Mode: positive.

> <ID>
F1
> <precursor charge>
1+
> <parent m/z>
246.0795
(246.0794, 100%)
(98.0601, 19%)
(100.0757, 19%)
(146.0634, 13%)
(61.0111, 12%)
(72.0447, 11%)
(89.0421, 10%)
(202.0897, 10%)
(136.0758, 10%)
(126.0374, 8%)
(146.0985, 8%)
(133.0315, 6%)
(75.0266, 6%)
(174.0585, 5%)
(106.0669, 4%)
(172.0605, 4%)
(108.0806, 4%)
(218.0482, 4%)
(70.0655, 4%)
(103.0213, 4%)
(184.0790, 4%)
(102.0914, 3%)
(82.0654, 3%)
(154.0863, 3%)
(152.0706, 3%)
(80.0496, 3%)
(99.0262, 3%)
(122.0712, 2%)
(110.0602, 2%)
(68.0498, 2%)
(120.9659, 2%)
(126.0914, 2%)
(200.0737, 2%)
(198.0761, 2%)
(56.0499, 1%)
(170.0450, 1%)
Tentative composition C10H16NO4S+. (p = 0.83). Observed at 16 s.
Peak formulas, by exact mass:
- 246.0794: precursor
- 218.0482: C8H12NO4S+ (C2H4 lost)
- 202.0897: C9H16NO2S+ (CO2 lost)
- 200.0737: C9H14NO2S+ (CH2O2 lost)
- 198.0761: C9H12NO4+ (CH4S lost)
- 184.0790: C9H14NOS+ (CH2O3 lost)
- 174.0585: C7H12NO2S+ (C3H4O2 lost)
- 172.0605: C7H10NO4+ (C3H6S lost)
- 170.0450: C7H8NO4+ (C3H8S lost)
- 154.0863: C8H12NO2+ (C2H4O2S lost)
- 152.0706: C8H10NO2+ (C2H6O2S lost)
- 146.0634: C6H12NOS+ (C4H4O3 lost)
- 136.0758: C8H10NO+ (C2H6O3S lost)
- 133.0315: C5H9O2S+ (C5H7NO2 lost)
- 126.0914: C7H12NO+ (C3H4O3S lost)
- 126.0374: C6H8NS+ (C4H8O4 lost)
- 110.0602: C6H8NO+ (C4H8O3S lost)
- 108.0806: C7H10N+ (C3H6O4S lost)
- 103.0213: C4H7OS+ (C6H9NO3 lost)
- 102.0914: C5H12NO+ (C5H4O3S lost)
- 100.0757: C5H10NO+ (C5H6O3S lost)
- 99.0262: C5H7S+ (C5H9NO4 lost)
- 98.0601: C5H8NO+ (C5H8O3S lost)
- 89.0421: C4H9S+ (C6H7NO4 lost)
- 82.0654: C5H8N+ (C5H8O4S lost)
- 80.0496: C5H6N+ (C5H10O4S lost)
- 75.0266: C3H7S+ (C7H9NO4 lost)
- 72.0447: C3H6NO+ (C7H10O3S lost)
- 70.0655: C4H8N+ (C6H8O4S lost)
- 68.0498: C4H6N+ (C6H10O4S lost)
- 61.0111: C2H5S+ (C8H11NO4 lost)
- 56.0499: C3H6N+ (C7H10O4S lost)

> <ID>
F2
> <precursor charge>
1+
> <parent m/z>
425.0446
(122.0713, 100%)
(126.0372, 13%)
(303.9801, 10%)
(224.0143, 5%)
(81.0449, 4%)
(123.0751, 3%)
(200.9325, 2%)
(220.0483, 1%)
Ion formula C12H19N4O7P2S+; adduct and structure open. Likely class: Diazines. (p = 1.00). Observed at 17 s.
Candidates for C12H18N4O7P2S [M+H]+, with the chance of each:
- Thiamine pyrophosphate, Cc1ncc(C[n+]2csc(CCOP(=O)([O-])OP(=O)(O)O)c2C)c(N)n1, p=0.30
- something else, p=0.70
Peak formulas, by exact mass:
- 126.0372: C6H8NS+
- 122.0713: C6H8N3+
- 81.0449: C4H5N2+

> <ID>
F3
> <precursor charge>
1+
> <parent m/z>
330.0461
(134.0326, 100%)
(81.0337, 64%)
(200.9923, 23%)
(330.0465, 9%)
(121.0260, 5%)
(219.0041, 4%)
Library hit: 2'-deoxycytidine 5'-monophosphate; C9H14N3O7P; [M+Na]+; c1cc(=N)nc(O)n1C1CC(O)C(COP(=O)(O)O)O1. Compound class: Nucleosides, nucleotides, and analogues > Pyrimidine nucleotides. Observed at 17 s.
Peak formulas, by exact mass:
- 330.0465: precursor
- 200.9923: C5H7NaO5P+ (C4H7N3O2 lost)
- 134.0326: C4H5N3NaO+ (C5H9O6P lost)
- 121.0260: C5H6NaO2+
- 81.0337: C5H5O+

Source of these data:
MS platform: Q Exactive
Preparation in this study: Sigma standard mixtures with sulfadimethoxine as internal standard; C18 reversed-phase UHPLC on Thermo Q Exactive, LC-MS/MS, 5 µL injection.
Run type: standard
Material: Sigma chemical standard mixture
Method: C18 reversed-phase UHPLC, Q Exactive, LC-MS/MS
Data set: ONR - Primary - Standards
Accession: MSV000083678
